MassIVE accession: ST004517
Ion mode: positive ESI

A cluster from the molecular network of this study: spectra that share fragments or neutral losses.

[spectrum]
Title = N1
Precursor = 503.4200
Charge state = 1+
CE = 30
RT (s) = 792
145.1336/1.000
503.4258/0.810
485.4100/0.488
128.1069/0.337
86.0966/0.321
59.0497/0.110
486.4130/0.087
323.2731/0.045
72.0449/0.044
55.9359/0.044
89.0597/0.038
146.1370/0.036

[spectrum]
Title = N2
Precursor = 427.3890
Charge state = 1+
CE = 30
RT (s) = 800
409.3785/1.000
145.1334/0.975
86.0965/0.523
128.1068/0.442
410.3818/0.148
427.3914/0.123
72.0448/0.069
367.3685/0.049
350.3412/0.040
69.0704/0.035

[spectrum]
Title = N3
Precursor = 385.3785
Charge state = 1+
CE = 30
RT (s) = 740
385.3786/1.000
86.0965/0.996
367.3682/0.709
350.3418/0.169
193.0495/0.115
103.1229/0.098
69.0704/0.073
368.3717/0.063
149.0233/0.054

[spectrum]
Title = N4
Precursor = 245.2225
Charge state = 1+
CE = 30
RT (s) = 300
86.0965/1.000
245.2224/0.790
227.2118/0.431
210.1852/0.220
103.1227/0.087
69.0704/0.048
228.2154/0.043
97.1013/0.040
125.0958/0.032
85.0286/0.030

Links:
N1 vs N2: delta m/z 76.0311, +C6H4
N2 vs N3: delta m/z 42.0105, +C2H2O
N3 vs N4: delta m/z 140.1560, +C10H20

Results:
N1: Level 3: C31H54N2O3 | [M+H]+ | CC(=O)NCCCCCNC1CCC2(C)C(CCC3C2CCC2(C)C(C(C)CCC(=O)O)CCC32)C1 or isomer
N2: Likely formula C25H50N2O3 ([M+H]+, ion C25H51N2O3+).
N3: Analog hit: 3-hydroxylauroyl cadaverine | CCCCCCCCCC(O)CC(=O)NCCCCCN | [M+H]+ | delta +84.0939 | +C6H12. 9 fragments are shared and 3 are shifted. So [M+H]+ of C23H48N2O2. Probably C6H12 more (longer chain); the site is not known. Treat the relationship as a lead only.
N4: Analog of 3-hydroxylauroyl cadaverine (CCCCCCCCCC(O)CC(=O)NCCCCCN); mass difference -56.0626, -C4H8. (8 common, 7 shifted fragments) Formula C13H28N2O2, [M+H]+. Likely change: C4H8 fewer (shorter chain). Treat the relationship as a lead only.
